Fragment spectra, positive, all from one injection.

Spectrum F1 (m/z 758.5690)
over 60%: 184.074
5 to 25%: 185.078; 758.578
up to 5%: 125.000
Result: Fragments are those of a phosphatidylcholine. Mass fits PC 34:2, C42H80NO8P, as [M+H]+. Only the total of carbons and double bonds is known. Retention time: 8.4 min.
Annotated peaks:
- m/z 125.000 C2H6O4P+
- m/z 184.074 C5H15NO4P+
- m/z 758.578 C42H81NO8P+ (precursor)

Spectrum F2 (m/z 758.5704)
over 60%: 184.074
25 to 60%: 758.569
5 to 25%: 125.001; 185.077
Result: Lipid: PC 34:2 (C42H80NO8P, [M+H]+). Retention time: 8.9 min.
Annotated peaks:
- m/z 125.001 C2H6O4P+
- m/z 184.074 C5H15NO4P+
- m/z 758.569 C42H81NO8P+ (precursor)

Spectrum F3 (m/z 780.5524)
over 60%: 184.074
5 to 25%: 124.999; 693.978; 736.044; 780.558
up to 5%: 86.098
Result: Level 3: PC 36:5 | C44H78NO8P | [M+H]+. Retention time: 8.7 min.
Annotated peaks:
- m/z 184.074 C5H15NO4P+
- m/z 780.558 C44H79NO8P+ (precursor)

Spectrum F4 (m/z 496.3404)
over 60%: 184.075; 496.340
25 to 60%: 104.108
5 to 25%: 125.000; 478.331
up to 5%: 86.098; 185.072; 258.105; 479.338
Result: Fragments are those of a lysophosphatidylcholine. Mass fits LPC 16:0, C24H50NO7P, as [M+H]+. Branching and the place of the chain on the backbone are not determined. Retention time: 8.4 min.
Annotated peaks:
- m/z 86.098 C5H12N+
- m/z 104.108 C5H14NO+
- m/z 125.000 C2H6O4P+
- m/z 184.075 C5H15NO4P+
- m/z 478.331 C24H49NO6P+
- m/z 496.340 C24H51NO7P+ (precursor)

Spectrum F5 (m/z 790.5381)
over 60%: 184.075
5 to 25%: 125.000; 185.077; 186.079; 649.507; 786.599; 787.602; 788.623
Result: Ion formula C45H77NO8P+; adduct and structure open. Class: Glycerophospholipids. Retention time: 9.1 min.
Annotated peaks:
- m/z 125.000 C2H6O4P+
- m/z 184.075 C5H15NO4P+

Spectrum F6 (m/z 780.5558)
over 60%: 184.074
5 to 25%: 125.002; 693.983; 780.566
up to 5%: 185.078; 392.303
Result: Level 3: PC 36:5 | C44H78NO8P | [M+H]+. Sum composition; the individual chains are not resolved. Retention time: 8.6 min.
Annotated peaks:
- m/z 184.074 C5H15NO4P+
- m/z 780.566 C44H79NO8P+ (precursor)

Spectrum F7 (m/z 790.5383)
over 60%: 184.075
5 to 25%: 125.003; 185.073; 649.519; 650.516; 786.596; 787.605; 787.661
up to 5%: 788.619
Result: Ion formula C45H77NO8P+; adduct and structure open. Class: Glycerophospholipids. Retention time: 9.1 min.
Annotated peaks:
- m/z 184.075 C5H15NO4P+

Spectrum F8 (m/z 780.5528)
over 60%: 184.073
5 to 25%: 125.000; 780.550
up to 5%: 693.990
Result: Level 3: PC 36:5 | C44H78NO8P | [M+H]+. Retention time: 9.1 min.
Annotated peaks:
- m/z 125.000 C2H6O4P+
- m/z 184.073 C5H15NO4P+
- m/z 780.550 C44H79NO8P+ (precursor)

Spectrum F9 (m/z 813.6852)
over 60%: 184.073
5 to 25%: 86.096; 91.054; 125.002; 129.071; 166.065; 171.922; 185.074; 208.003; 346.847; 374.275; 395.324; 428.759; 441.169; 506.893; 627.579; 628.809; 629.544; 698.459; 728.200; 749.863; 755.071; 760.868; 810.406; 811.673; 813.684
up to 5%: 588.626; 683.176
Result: Fragments are those of a sphingomyelin. Mass fits SM 42:2;O2, C47H93N2O6P, as [M+H]+. Retention time: 8.5 min.
Annotated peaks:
- m/z 86.096 C5H12N+
- m/z 129.071 C10H9+
- m/z 184.073 C5H15NO4P+
- m/z 208.003 C5H7NO6P+
- m/z 629.544 C36H74N2O4P+
- m/z 813.684 C47H94N2O6P+ (precursor)

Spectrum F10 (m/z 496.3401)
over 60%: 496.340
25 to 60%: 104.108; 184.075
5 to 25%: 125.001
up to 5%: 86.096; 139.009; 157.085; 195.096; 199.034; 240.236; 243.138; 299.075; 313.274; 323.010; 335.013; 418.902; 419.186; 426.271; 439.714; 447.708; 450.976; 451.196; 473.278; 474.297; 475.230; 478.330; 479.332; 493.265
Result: Level 3: LPC 16:0 | C24H50NO7P | [M+H]+. Branching and the place of the chain on the backbone are not determined. Retention time: 8.4 min.
Annotated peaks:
- m/z 86.096 C5H12N+
- m/z 104.108 C5H14NO+
- m/z 125.001 C2H6O4P+
- m/z 184.075 C5H15NO4P+
- m/z 313.274 C19H37O3+
- m/z 478.330 C24H49NO6P+
- m/z 496.340 C24H51NO7P+ (precursor)

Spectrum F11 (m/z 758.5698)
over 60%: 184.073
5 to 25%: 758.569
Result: Lipid: PC 34:2 (C42H80NO8P, [M+H]+). Retention time: 8.4 min.
Annotated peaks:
- m/z 184.073 C5H15NO4P+
- m/z 758.569 C42H81NO8P+ (precursor)

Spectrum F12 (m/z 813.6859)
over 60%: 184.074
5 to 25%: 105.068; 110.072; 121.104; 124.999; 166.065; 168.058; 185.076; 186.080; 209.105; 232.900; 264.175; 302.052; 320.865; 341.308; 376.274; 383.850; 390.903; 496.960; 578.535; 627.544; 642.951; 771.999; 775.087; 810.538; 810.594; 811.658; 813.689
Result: Level 3: SM 42:2;O2 | C47H93N2O6P | [M+H]+. Sum composition; the individual chains are not resolved. Retention time: 8.4 min.
Annotated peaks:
- m/z 124.999 C4HN2O3+
- m/z 166.065 C5H13NO3P+
- m/z 184.074 C5H15NO4P+
- m/z 209.105 C7H18N2O3P+
- m/z 813.689 C47H94N2O6P+ (precursor)

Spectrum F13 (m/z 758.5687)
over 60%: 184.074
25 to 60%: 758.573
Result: Lipid: PC 34:2 (C42H80NO8P, [M+H]+). Retention time: 8.9 min.
Annotated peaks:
- m/z 184.074 C5H15NO4P+
- m/z 758.573 C42H81NO8P+ (precursor)

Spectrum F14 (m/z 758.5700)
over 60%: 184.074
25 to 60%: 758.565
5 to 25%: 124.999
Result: [M+H]+ of PC 34:2, C42H80NO8P (rule-based lipid annotation). Retention time: 8.9 min.
Annotated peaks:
- m/z 184.074 C5H15NO4P+
- m/z 758.565 C42H81NO8P+ (precursor)

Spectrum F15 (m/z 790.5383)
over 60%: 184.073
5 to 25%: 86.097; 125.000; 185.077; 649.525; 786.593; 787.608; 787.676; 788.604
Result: Ion formula C45H77NO8P+; adduct and structure open. Class: Glycerophospholipids. Retention time: 9.0 min.
Annotated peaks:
- m/z 86.097 C5H12N+
- m/z 125.000 C2H6O4P+
- m/z 184.073 C5H15NO4P+
- m/z 649.525 C43H69O4+

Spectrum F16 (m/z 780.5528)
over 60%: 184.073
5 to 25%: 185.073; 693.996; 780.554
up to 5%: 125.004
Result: [M+H]+ of PC 36:5, C44H78NO8P (rule-based lipid annotation). Retention time: 8.7 min.
Annotated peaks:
- m/z 184.073 C9H12O4+•
- m/z 780.554 C44H79NO8P+ (precursor)

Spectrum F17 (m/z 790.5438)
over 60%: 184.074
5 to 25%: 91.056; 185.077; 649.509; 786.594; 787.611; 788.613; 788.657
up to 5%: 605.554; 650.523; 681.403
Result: Tentative composition C45H77NO8P+. Retention time: 8.8 min.
Annotated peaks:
- m/z 91.056 C7H7+
- m/z 184.074 C5H15NO4P+
- m/z 605.554 C39H73O4+

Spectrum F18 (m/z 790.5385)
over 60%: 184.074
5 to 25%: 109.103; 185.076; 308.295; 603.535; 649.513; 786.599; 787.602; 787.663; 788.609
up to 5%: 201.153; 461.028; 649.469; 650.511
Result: Ion formula C45H77NO8P+; adduct and structure open. Retention time: 8.8 min.
Annotated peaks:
- m/z 109.103 C8H13+
- m/z 184.074 C5H15NO4P+
- m/z 308.295 C20H38NO+
- m/z 603.535 C39H71O4+

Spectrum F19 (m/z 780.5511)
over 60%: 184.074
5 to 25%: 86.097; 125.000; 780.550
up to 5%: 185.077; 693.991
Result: Likely formula C44H78NO8P ([M+H]+, ion C44H79NO8P+). Class: Glycerophospholipids. Retention time: 9.0 min.
Annotated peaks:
- m/z 86.097 C5H12N+
- m/z 125.000 C2H6O4P+
- m/z 184.074 C5H15NO4P+
- m/z 780.550 C44H79NO8P+ (precursor)

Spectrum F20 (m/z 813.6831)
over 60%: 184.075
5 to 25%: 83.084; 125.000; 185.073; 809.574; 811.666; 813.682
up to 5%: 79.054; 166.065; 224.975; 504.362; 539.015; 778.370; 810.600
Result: [M+H]+ of SM 42:2;O2, C47H93N2O6P (rule-based lipid annotation). Retention time: 8.5 min.
Annotated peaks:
- m/z 79.054 C6H7+
- m/z 125.000 C4HN2O3+
- m/z 184.075 C5H15NO4P+
- m/z 813.682 C47H94N2O6P+ (precursor)

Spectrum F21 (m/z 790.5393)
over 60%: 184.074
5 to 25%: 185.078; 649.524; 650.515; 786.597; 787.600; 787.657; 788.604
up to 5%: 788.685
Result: Ion formula C45H77NO8P+; adduct and structure open. Class: Glycerophospholipids. Retention time: 9.1 min.
Annotated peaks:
- m/z 184.074 C5H15NO4P+
- m/z 649.524 C43H69O4+

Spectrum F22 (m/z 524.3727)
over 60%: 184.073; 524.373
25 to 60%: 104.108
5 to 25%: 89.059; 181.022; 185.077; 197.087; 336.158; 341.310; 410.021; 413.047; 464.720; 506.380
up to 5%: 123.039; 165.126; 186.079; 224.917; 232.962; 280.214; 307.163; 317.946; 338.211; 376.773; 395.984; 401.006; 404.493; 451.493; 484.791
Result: [M+H]+ of LPC 18:0, C26H54NO7P (rule-based lipid annotation). Branching and the place of the chain on the backbone are not determined. Retention time: 9.2 min.
Annotated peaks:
- m/z 104.108 C5H14NO+
- m/z 184.073 C9H12O4+•
- m/z 338.211 C15H33NO5P+
- m/z 341.310 C24H39N+•
- m/z 524.373 C26H55NO7P+ (precursor)

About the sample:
MS platform: maXis 4G
Run type: blank
Dataset: GF vs SPF murine portal peripheral blood
